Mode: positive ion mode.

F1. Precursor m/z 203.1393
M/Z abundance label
85.0290 10 C4H5O2+
86.0966 27 C5H12N+
112.1120 100 C7H14N+
116.0341 7 C4H6NO3+
129.1386 87 C7H17N2+
132.1024 8 C6H14NO2+
138.0553 8
185.9277 26
Annotation: Composition C9H19N2O3+; not identified further. Class: Carboxylic acids and derivatives. Estimated probability 1.00. Observed at 35 s.
Ranked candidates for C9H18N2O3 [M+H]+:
Ala-Leu, CC(C)CC(NC(=O)C(C)N)C(=O)O, p=0.21
Ala-Ile, CCC(C)C(NC(=O)C(C)N)C(=O)O, p=0.04
other, p=0.75

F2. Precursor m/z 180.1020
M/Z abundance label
63.0416 5
116.9720 7
120.0808 100 C8H10N+
146.1392 7
148.1522 6
156.9694 13
Annotation: Ion C10H14NO2+, likely [M+H]+ of C10H13NO2; structure open. Estimated probability 0.99. Observed at 80 s.
Ranked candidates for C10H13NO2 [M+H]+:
Methyl l-phenylalaninate, COC(=O)C(N)Cc1ccccc1, p=0.15
other, p=0.85

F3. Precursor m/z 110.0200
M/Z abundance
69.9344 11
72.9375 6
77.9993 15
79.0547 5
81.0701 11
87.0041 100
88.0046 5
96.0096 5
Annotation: No annotation. Observed at 126 s.

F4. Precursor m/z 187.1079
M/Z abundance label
70.0654 100 C4H8N+
88.0216 26
187.1082 18 C8H15N2O3+ precursor
Annotation: Ion C8H15N2O3+, likely [M+H]+ of C8H14N2O3; structure open. Class: Carboxylic acids and derivatives. Estimated probability 0.96. Observed at 134 s.
Ranked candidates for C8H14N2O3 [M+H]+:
H-pro-ala-oh, CC(NC(=O)C1CCCN1)C(=O)O, p=0.41
other, p=0.59

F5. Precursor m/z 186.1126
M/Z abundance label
84.0446 6 C4H6NO+
84.0810 15 C5H10N+
84.9599 6
88.0218 9
112.1119 4 C7H14N+
122.0966 16 C8H12N+
140.1070 100 C8H14NO+
186.1128 33 C9H16NO3+ precursor
Annotation: Ion C9H16NO3+, likely [M+H]+ of C9H15NO3; structure open. Class: Carboxylic acids and derivatives. Estimated probability 0.93. Observed at 160 s.

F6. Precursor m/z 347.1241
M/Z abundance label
66.9640 4
102.9110 5
136.0620 8
138.0546 22 C7H8NO2+
164.0710 9 C9H10NO2+
166.0492 7 C8H8NO3+
182.0821 9 C9H12NO3+
226.0871 11 C14H12NO2+
240.1008 9
241.0969 22 C14H13N2O2+
269.0918 7 C15H13N2O3+
282.0647 7 C15H10N2O4+•
283.1092 9 C16H15N2O3+
284.0902 6
286.1068 9 C16H16NO4+
287.1027 38 C15H15N2O4+
301.1192 9 C16H17N2O4+
311.0993 6
313.8428 7
347.1235 100 C17H19N2O6+ precursor
Annotation: Ion C17H19N2O6+, likely [M+H]+ of C17H18N2O6; structure open. Estimated probability 0.76. Observed at 161 s.

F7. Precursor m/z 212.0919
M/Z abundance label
52.9495 3
55.0787 3
124.0759 39 C7H10NO+
151.0634 8 C8H9NO2+•
152.0709 20 C8H10NO2+
166.0853 6
212.0915 100 C10H14NO4+ precursor
Annotation: Ion C10H14NO4+, likely [M+H]+ of C10H13NO4; structure open. Estimated probability 0.93. Observed at 165 s.

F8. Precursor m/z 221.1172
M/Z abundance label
57.0703 17 C4H9+
72.9375 5
90.9475 4
113.9641 11
137.0602 14 C8H9O2+
138.9589 22
156.9696 72
161.0961 23 C11H13O+
165.0547 100 C9H9O3+
175.1116 12 C12H15O+
179.1067 87 C11H15O2+
203.1065 4 C13H15O2+
221.1173 78 C13H17O3+ precursor
Annotation: Composition C13H17O3+; not identified further. Estimated probability 0.99. Observed at 385 s.
Ranked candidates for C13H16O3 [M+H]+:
1-(5-Acetyl-2-hydroxyphenyl)-3-methylbutan-1-one, CC(=O)c1ccc(O)c(C(=O)CC(C)C)c1, p=0.12
other, p=0.88

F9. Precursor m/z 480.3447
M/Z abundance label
60.0811 9 C3H10N+
62.0605 5
86.0965 61 C5H12N+
87.0677 5
88.0395 11
95.0854 5
96.0951 4
104.1070 100 C5H14NO+
125.0000 29 C2H6O4P+
155.0106 12
161.8057 4
169.8936 5
181.0258 20 C5H10O5P+
182.9133 5
184.0586 6
184.0730 37 C5H15NO4P+
240.0999 7 C8H19NO5P+
339.2889 48
391.2464 8
480.3509 70
Annotation: Level 3: C24H50NO6P | [M+H]+ | LPC O-16:1 or isomer. (ether lysophosphatidylcholine). Observed at 386 s.

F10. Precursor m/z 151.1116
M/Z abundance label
53.0392 14 C4H5+
67.0545 16 C5H7+
68.9629 7
69.0703 11 C5H9+
79.0543 3 C6H7+
81.0337 45 C5H5O+
81.0701 14 C6H9+
86.9731 3
88.0044 6
91.0543 6 C7H7+
93.0698 3 C7H9+
95.0493 18 C6H7O+
95.0854 11 C7H11+
105.0698 7 C8H9+
109.1014 3 C8H13+
109.9887 3
118.9674 3
123.0804 2 C8H11O+
128.0189 3
133.1015 3 C10H13+
146.9733 2
151.1118 100 C10H15O+ precursor
Annotation: Composition C10H15O+; not identified further. Estimated probability 1.00. Observed at 395 s.

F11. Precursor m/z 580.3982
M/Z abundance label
81.0704 20 C6H9+
86.0968 14 C5H12N+
184.0732 100 C5H15NO4P+
439.3455 13
Annotation: Composition C29H59NO8P+; not identified further. Class: Glycerophospholipids. Estimated probability 1.00. Observed at 409 s.

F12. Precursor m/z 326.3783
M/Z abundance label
57.0702 1 C4H9+
58.0654 1 C3H8N+
95.0157 1
116.9719 1
186.2218 10 C12H28N+
233.9000 3
238.8776 1
243.8824 1
261.8949 4
262.8950 1
326.3782 100 C22H48N+ precursor
Annotation: Didecyl-dimethylammonium, CCCCCCCCCC[N+](C)(C)CCCCCCCCCC or a close isomer (C22H48N, [M]+). Estimated probability 0.91. Observed at 435 s.
Ranked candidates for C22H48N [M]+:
Didecyl-dimethylammonium, CCCCCCCCCC[N+](C)(C)CCCCCCCCCC, p=0.91
other, p=0.09

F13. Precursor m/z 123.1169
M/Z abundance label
55.9350 5
56.9653 11
67.0546 43 C5H7+
70.0129 7
72.9375 54
79.0181 32
79.0545 9 C6H7+
81.0701 100 C6H9+
88.0233 11
90.9477 17
95.0858 7 C7H11+
100.0245 4
113.9637 7
123.1168 16 C9H15+ precursor
Annotation: Composition C9H15+; not identified further. Estimated probability 0.98. Observed at 441 s.

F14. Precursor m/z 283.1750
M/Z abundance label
57.0704 5 C4H9+
69.0702 9 C5H9+
81.0701 16 C6H9+
83.0858 12 C6H11+
89.0599 100 C4H9O2+
95.0855 14 C7H11+
109.1009 5 C8H13+
133.0860 36 C6H13O3+
208.8838 5
231.8993 16
236.8795 12
259.8960 10
Annotation: Composition C12H27O7+; not identified further. Class: Organooxygen compounds. Possibly formed in the source. Estimated probability 1.00. Observed at 445 s.

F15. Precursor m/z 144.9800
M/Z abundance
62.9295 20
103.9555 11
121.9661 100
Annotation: Not annotated. Observed at 561 s.

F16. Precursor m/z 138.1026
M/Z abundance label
56.0499 2 C3H6N+
57.0451 1 C2H5N2+
72.9374 3
80.0496 1 C5H6N+
81.0698 1 C6H9+
83.0606 1 C4H7N2+
83.9297 1
90.9476 1
95.0603 2 C5H7N2+
96.0807 3 C6H10N+
96.9376 2
97.0761 7 C5H9N2+
98.0599 1
98.0965 2 C6H12N+
102.9480 1
111.0917 2 C6H11N2+
113.9637 2
114.9480 2
116.9717 1
121.0761 4 C7H9N2+
132.9587 2
138.1024 100 C7H12N3+ precursor
Annotation: Composition C7H12N3+; not identified further. Estimated probability 1.00. Observed at 707 s.

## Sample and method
Sample origin: Mus musculus
MS platform: Q Exactive
Method: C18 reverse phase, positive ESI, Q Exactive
Sex: female
Material: ovary
Extract: methanol-water (1:1)
Title: ABX 3D Mouse Plates 17-21
Accession: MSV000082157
